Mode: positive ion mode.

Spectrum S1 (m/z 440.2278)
strong (>30%): 313.1803 [C20H25O3+] 341.1752 [C21H25O4+] 359.1858 [C21H27O5+] 369.1700 [C22H25O5+] 377.2000 387.1794 405.1512 405.1915 [C22H29O7+] 423.2105
medium (5-30%): 345.1709 [C20H25O5+]
Result: Likely formula C22H30O8 ([M+NH4]+, ion C22H34NO8+). Estimated probability 0.98. Eluted at 6.9 min.

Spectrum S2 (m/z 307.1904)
strong (>30%): 151.0755 [C9H11O2+] 189.1274 [C13H17O+] 207.1380 [C13H19O2+] 231.1380 [C15H19O2+] 249.1486 [C15H21O3+] 307.1909 [precursor]
medium (5-30%): 109.0652 [C7H9O+] 123.0807 [C8H11O+] 289.1440 289.1801 [C18H25O3+]
Result: Ion formula C18H27O4+; adduct and structure open. Estimated probability 1.00. Eluted at 7.1 min.

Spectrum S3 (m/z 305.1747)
strong (>30%): 245.1542 [C16H21O2+] 269.1539 [C18H21O2+] 287.1643 [C18H23O3+] 305.1753 [precursor]
medium (5-30%): 119.0857 [C9H11+] 133.1013 145.1013 157.1013 [C12H13+] 241.1584 259.1696 [C17H23O2+]
Result: Ion formula C18H25O4+; adduct and structure open. Estimated probability 1.00. Eluted at 7.1 min.

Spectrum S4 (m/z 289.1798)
strong (>30%): 231.1382 [C15H19O2+] 271.1700 [C18H23O2+] 289.1806 [precursor]
medium (5-30%): 171.1171 [C13H15+] 187.1120 [C13H15O+] 189.1275 [C13H17O+] 213.1277 [C15H17O+] 229.1600 [C16H21O+] 257.1288 271.1341
Result: Ion formula C18H25O3+; adduct and structure open. Estimated probability 1.00. Eluted at 7.3 min.

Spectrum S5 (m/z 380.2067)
strong (>30%): 299.1648 [C19H23O3+] 317.1751 [C19H25O4+] 327.1589 345.1703 [C20H25O5+] 363.1811 [C20H27O6+]
medium (5-30%): 271.1699 [C18H23O2+] 281.1542 [C19H21O2+] 345.1330 363.1427 380.2113 [precursor]
Result: Likely formula C20H26O6 ([M+NH4]+, ion C20H30NO6+). Estimated probability 0.98. Eluted at 6.9 min.

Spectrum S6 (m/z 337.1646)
strong (>30%): 97.0290 [C5H5O2+] 151.0755 [C9H11O2+] 235.1329 [C14H19O3+] 273.1488 [C17H21O3+] 319.1542 [C18H23O5+] 337.1641 [precursor]
medium (5-30%): 121.0650 [C8H9O+] 189.1274 [C13H17O+] 291.1593 [C17H23O4+] 301.1435
Result: Ion formula C18H25O6+; adduct and structure open. Estimated probability 1.00. Eluted at 7.1 min.

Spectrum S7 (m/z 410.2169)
strong (>30%): 167.1431 [C11H19O+] 215.1665 329.1762 [C20H25O4+] 347.1870 [C20H27O5+] 357.1710 [C21H25O5+] 375.1430 375.1823 [C21H27O6+] 393.1533 393.1928 [C21H29O7+]
medium (5-30%): 311.1656 [C20H23O3+]
Result: Likely formula C21H28O7 ([M+NH4]+, ion C21H32NO7+). Estimated probability 0.94. Eluted at 6.9 min.

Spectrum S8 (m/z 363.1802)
strong (>30%): 271.1696 [C18H23O2+] 299.1644 [C19H23O3+] 317.1751 [C19H25O4+] 327.1592 345.1700 [C20H25O5+] 363.1798 [precursor]
medium (5-30%): 107.0859 [C8H11+] 133.1013 157.1013 [C12H13+] 281.1541 [C19H21O2+]
Result: Likely formula C20H26O6 ([M+H]+, ion C20H27O6+). Estimated probability 0.93. Eluted at 7.3 min.

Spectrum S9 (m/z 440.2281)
strong (>30%): 97.0655 [C6H9O+] 115.0757 [C6H11O2+] 359.1854 387.1785 405.1917 [C22H29O7+] 422.2715 423.2036 [C22H31O8+]
medium (5-30%): 117.0912 [C6H13O2+] 341.1749 377.1971 [C21H29O6+]
Result: Likely formula C22H30O8 ([M+NH4]+, ion C22H34NO8+). Estimated probability 0.97. Eluted at 7.3 min.

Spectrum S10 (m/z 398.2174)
strong (>30%): 299.1647 [C19H23O3+] 303.1598 [C18H23O4+] 317.1753 [C19H25O4+] 335.1858 [C19H27O5+] 345.1701 [C20H25O5+] 363.1808 [C20H27O6+] 381.1931 [C20H29O7+]
medium (5-30%): 285.1488 [C18H21O3+] 327.1597 [C20H23O4+] 363.1423
Result: Likely formula C20H28O7 ([M+NH4]+, ion C20H32NO7+). Estimated probability 0.97. Eluted at 7.3 min.

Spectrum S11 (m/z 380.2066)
strong (>30%): 299.1646 [C19H23O3+] 317.1750 [C19H25O4+] 327.1594 [C20H23O4+] 345.1701 [C20H25O5+] 363.1808 [C20H27O6+]
medium (5-30%): 271.1695 [C18H23O2+] 281.1538 [C19H21O2+] 345.1328 363.1423 380.2095 [precursor]
Result: Likely formula C20H26O6 ([M+NH4]+, ion C20H30NO6+). Estimated probability 0.97. Eluted at 6.8 min.

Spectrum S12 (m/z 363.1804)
strong (>30%): 119.0859 [C9H11+] 257.1537 [C17H21O2+] 271.1699 [C18H23O2+] 281.1539 [C19H21O2+] 285.1493 [C18H21O3+] 299.1649 [C19H23O3+] 317.1754 [C19H25O4+] 327.1595 [C20H23O4+] 345.1704 [C20H25O5+] 363.1805 [precursor]
Result: Ion formula C20H27O6+; adduct and structure open. Estimated probability 1.00. Eluted at 6.8 min.

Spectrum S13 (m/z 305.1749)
strong (>30%): 159.1170 [C12H15+] 245.1532 259.1700 [C17H23O2+] 263.1639 269.1542 [C18H21O2+] 287.1302 287.1650 [C18H23O3+] 305.1756 [precursor]
medium (5-30%): 157.1013 [C12H13+] 259.1339 [C16H19O3+]
Result: Ion formula C18H25O4+; adduct and structure open. Estimated probability 1.00. Eluted at 6.8 min.

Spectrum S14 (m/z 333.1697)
strong (>30%): 157.1014 [C12H13+] 269.1540 [C18H21O2+] 287.1643 [C18H23O3+] 315.1595 [C19H23O4+] 333.1696 [precursor]
medium (5-30%): 145.1012 159.1169 [C12H15+] 171.1167 [C13H15+] 227.1431 [C16H19O+] 297.1487 [C19H21O3+]
Result: Ion formula C19H25O5+; adduct and structure open. Estimated probability 1.00. Eluted at 6.8 min.

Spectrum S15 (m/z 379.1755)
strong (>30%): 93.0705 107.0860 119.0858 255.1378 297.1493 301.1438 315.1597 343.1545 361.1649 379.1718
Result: Unknown. Eluted at 6.7 min.

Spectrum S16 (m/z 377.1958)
strong (>30%): 359.1857 [C21H27O5+] 377.1951 [precursor]
medium (5-30%): 109.0651 [C7H9O+] 119.0861 [C9H11+] 145.1014 157.1012 [C12H13+] 313.1800 331.1912 [C20H27O4+] 341.1751 [C21H25O4+] 359.1478
Result: Likely formula C21H28O6 ([M+H]+, ion C21H29O6+). Estimated probability 0.93. Eluted at 7.2 min.

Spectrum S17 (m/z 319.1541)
strong (>30%): 255.1382 [C17H19O2+] 273.1490 [C17H21O3+] 301.1438 [C18H21O4+] 301.1800 319.1542 [precursor]
medium (5-30%): 157.1011 [C12H13+] 171.1169 [C13H15+] 227.1431 [C16H19O+] 259.1324 283.1331 [C18H19O3+]
Result: Ion formula C18H23O5+; adduct and structure open. Possibly formed in the source. Estimated probability 1.00. Eluted at 6.8 min.

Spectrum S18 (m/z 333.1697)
strong (>30%): 157.1013 [C12H13+] 171.1169 [C13H15+] 227.1432 [C16H19O+] 269.1541 [C18H21O2+] 287.1647 [C18H23O3+] 297.1490 [C19H21O3+] 315.1595 [C19H23O4+] 333.1696 [precursor]
medium (5-30%): 241.1590 [C17H21O+] 315.1960
Result: Ion formula C19H25O5+; adduct and structure open. Estimated probability 1.00. Eluted at 7.0 min.

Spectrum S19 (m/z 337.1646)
strong (>30%): 217.1224 [C14H17O2+] 231.1380 [C15H19O2+] 245.1536 [C16H21O2+] 259.1336 [C16H19O3+] 273.1493 [C17H21O3+] 291.1599 [C17H23O4+] 301.1440 [C18H21O4+] 319.1546 [C18H23O5+] 319.1913 337.1642 [precursor]
Result: Likely formula C18H24O6 ([M+H]+, ion C18H25O6+). Estimated probability 0.97. Eluted at 6.8 min.

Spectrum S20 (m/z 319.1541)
strong (>30%): 157.1013 [C12H13+] 213.1272 227.1429 [C16H19O+] 241.1220 255.1380 [C17H19O2+] 259.1326 273.1491 [C17H21O3+] 301.1438 [C18H21O4+] 301.1802 319.1541 [precursor]
Result: Ion formula C18H23O5+; adduct and structure open. Estimated probability 1.00. Eluted at 7.0 min.

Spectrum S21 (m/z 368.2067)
strong (>30%): 101.0602 [C5H9O2+]
medium (5-30%): 122.0273 164.0375 269.1535 287.1640 305.1747 315.1585 333.1692 350.2841 351.1798
Result: Likely formula C19H26O6 ([M+NH4]+, ion C19H30NO6+). Estimated probability 0.95. Eluted at 7.1 min.

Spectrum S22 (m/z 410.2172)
strong (>30%): 311.1643 329.1750 [C20H25O4+] 347.1860 [C20H27O5+] 357.1700 [C21H25O5+] 375.1422 375.1808 [C21H27O6+] 393.1527 393.1916 [C21H29O7+]
medium (5-30%): 329.1379 347.1484
Result: Likely formula C21H28O7 ([M+NH4]+, ion C21H32NO7+). Estimated probability 0.96. Eluted at 6.8 min.

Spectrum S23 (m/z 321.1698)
strong (>30%): 111.0809 [C7H11O+] 139.0755 [C8H11O2+] 157.0863 [C8H13O3+] 243.1377 257.1541 [C17H21O2+] 261.1490 [C16H21O3+] 275.1647 [C17H23O3+] 285.1490 [C18H21O3+] 303.1595 [C18H23O4+] 321.1700 [precursor]
Result: Ion formula C18H25O5+; adduct and structure open. Estimated probability 1.00. Eluted at 7.0 min.

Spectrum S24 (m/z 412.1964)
strong (>30%): 303.1602 [C18H23O4+] 313.1809 331.1548 [C19H23O5+] 331.1917 349.1650 [C19H25O6+] 359.1490 359.1866 377.1600 [C20H25O7+] 377.1982 395.1666
Result: Likely formula C20H26O8 ([M+NH4]+, ion C20H30NO8+). Estimated probability 0.98. Eluted at 6.9 min.

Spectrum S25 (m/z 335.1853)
strong (>30%): 119.0859 [C9H11+] 157.1012 [C12H13+] 271.1335 [C17H19O3+] 271.1698 [C18H23O2+] 289.1443 [C17H21O4+] 289.1805 [C18H25O3+] 299.1648 [C19H23O3+] 317.1388 317.1757 [C19H25O4+] 335.1857 [precursor]
Result: Ion formula C19H27O5+; adduct and structure open. Estimated probability 1.00. Eluted at 7.2 min.

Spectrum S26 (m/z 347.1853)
strong (>30%): 269.1542 [C18H21O2+] 283.1697 [C19H23O2+] 301.1805 [C19H25O3+] 311.1648 [C20H23O3+] 329.1753 [C20H25O4+] 347.1855 [precursor]
medium (5-30%): 173.0963 [C12H13O+] 287.1649 [C18H23O3+] 301.1440 [C18H21O4+] 329.1385
Result: Ion formula C20H27O5+; adduct and structure open. Estimated probability 1.00. Eluted at 7.3 min.

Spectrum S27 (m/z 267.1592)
strong (>30%): 81.0705 [C6H9+] 91.0548 [C7H7+] 95.0497 [C6H7O+] 119.0858 [C9H11+] 133.1014 147.1170 [C11H15+] 157.1012 [C12H13+] 175.1118 [C12H15O+] 249.1485 [C15H21O3+] 267.1590 [precursor]
Result: Ion formula C15H23O4+; adduct and structure open. Estimated probability 1.00. Eluted at 7.0 min.

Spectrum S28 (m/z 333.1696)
strong (>30%): 269.1543 [C18H21O2+] 287.1649 [C18H23O3+] 315.1595 [C19H23O4+] 333.1699 [precursor]
medium (5-30%): 107.0860 [C8H11+] 119.0860 [C9H11+] 145.1013 157.1012 [C12H13+] 227.1427 315.1958
Result: Ion formula C19H25O5+; adduct and structure open. Estimated probability 1.00. Eluted at 7.2 min.

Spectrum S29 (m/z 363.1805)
strong (>30%): 271.1700 [C18H23O2+] 299.1649 [C19H23O3+] 317.1754 [C19H25O4+] 327.1597 [C20H23O4+] 345.1704 [C20H25O5+] 363.1805 [precursor]
medium (5-30%): 119.0859 [C9H11+] 135.0805 [C9H11O+] 171.1171 [C13H15+] 285.1489 [C18H21O3+]
Result: Ion formula C20H27O6+; adduct and structure open. Estimated probability 1.00. Eluted at 7.2 min.

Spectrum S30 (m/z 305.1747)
strong (>30%): 173.0962 [C12H13O+] 245.1537 [C16H21O2+] 263.1643 [C16H23O3+] 287.1638 305.1742 [precursor]
medium (5-30%): 109.0652 [C7H9O+] 201.1275 [C14H17O+] 227.1431 [C16H19O+] 229.1223 [C15H17O2+] 247.1330 [C15H19O3+]
Result: Ion formula C18H25O4+; adduct and structure open. Estimated probability 1.00. Eluted at 7.4 min.

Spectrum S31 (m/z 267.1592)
strong (>30%): 109.1016 [C8H13+] 111.0444 [C6H7O2+] 151.0755 [C9H11O2+] 173.0962 [C12H13O+] 189.1275 [C13H17O+] 191.1067 [C12H15O2+] 193.0862 [C11H13O3+] 209.1173 [C12H17O3+] 249.1487 [C15H21O3+] 267.1591 [precursor]
Result: Likely formula C15H22O4 ([M+H]+, ion C15H23O4+). Estimated probability 0.79. Eluted at 6.8 min.

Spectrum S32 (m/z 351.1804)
strong (>30%): 121.1015 159.1169 [C12H15+] 269.1542 [C18H21O2+] 273.1493 [C17H21O3+] 287.1648 [C18H23O3+] 305.1755 [C18H25O4+] 315.1595 [C19H23O4+] 333.1700 [C19H25O5+] 333.2066 351.1803 [precursor]
Result: Ion formula C19H27O6+; adduct and structure open. Estimated probability 1.00. Eluted at 6.8 min.

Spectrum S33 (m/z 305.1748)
strong (>30%): 109.0652 [C7H9O+] 151.0755 [C9H11O2+]
medium (5-30%): 107.0861 [C8H11+] 153.0911 [C9H13O2+] 157.1014 [C12H13+] 159.1171 [C12H15+] 245.1538 [C16H21O2+] 259.1691 287.1637 305.1742 [precursor]
Result: Ion formula C18H25O4+; adduct and structure open. Estimated probability 1.00. Eluted at 7.2 min.

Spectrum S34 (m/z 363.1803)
strong (>30%): 271.1701 [C18H23O2+] 299.1648 [C19H23O3+] 317.1757 [C19H25O4+] 327.1597 [C20H23O4+] 345.1704 [C20H25O5+] 363.1808 [precursor]
medium (5-30%): 119.0859 [C9H11+] 171.1169 [C13H15+] 257.1540 [C17H21O2+] 285.1493 [C18H21O3+]
Result: Ion formula C20H27O6+; adduct and structure open. Estimated probability 1.00. Eluted at 6.9 min.

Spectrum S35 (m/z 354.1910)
strong (>30%): 245.1537 [C16H21O2+] 273.1490 [C17H21O3+] 291.1590 301.1437 [C18H21O4+] 319.1545 [C18H23O5+] 337.1644
medium (5-30%): 255.1377 259.1332 [C16H19O3+] 301.1801 319.1909
Result: Likely formula C18H24O6 ([M+NH4]+, ion C18H28NO6+). Estimated probability 0.98. Eluted at 6.9 min.

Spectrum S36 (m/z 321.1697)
strong (>30%): 107.0860 [C8H11+] 243.1382 [C16H19O2+] 257.1544 [C17H21O2+] 261.1493 [C16H21O3+] 275.1647 [C17H23O3+] 285.1492 [C18H21O3+] 303.1597 [C18H23O4+] 321.1704 [precursor]
medium (5-30%): 145.1016 173.1328 [C13H17+]
Result: Ion formula C18H25O5+; adduct and structure open. Estimated probability 1.00. Eluted at 7.2 min.

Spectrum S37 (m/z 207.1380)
strong (>30%): 85.0291 [C4H5O2+] 107.0860 [C8H11+] 119.0859 [C9H11+] 121.1015 123.1171 [C9H15+] 139.1118 [C9H15O+] 147.0806 [C10H11O+] 147.1169 [C11H15+] 189.1275 [C13H17O+] 207.1380 [precursor]
Result: Ion formula C13H19O2+; adduct and structure open. Estimated probability 0.99. Eluted at 7.2 min.
Possible structures for C13H18O2 [M+H]+ (probability): 0.08 CC1=C(C(=O)C=CCO)C(C)(C)CC=C1; 0.08 CC(=O)C=C(O)C1=C(C)C=CCC1(C)C; 0.84 none of these

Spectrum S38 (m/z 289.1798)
strong (>30%): 231.1380 [C15H19O2+] 271.1691 289.1797 [precursor]
medium (5-30%): 171.1168 [C13H15+] 175.0756 [C11H11O2+] 187.1118 [C13H15O+] 189.1275 [C13H17O+] 205.1222 [C13H17O2+] 213.1275 [C15H17O+] 229.1577
Result: Ion formula C18H25O3+; adduct and structure open. Estimated probability 1.00. Eluted at 7.2 min.

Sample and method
Source given for the study: environmental samples
Instrument: Q Exactive
Preparation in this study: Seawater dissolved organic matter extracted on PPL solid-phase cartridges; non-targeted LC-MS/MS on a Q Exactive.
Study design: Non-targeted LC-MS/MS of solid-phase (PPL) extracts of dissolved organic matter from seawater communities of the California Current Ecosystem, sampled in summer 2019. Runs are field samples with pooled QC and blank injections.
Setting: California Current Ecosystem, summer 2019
Extract: PPL solid-phase extraction
Material: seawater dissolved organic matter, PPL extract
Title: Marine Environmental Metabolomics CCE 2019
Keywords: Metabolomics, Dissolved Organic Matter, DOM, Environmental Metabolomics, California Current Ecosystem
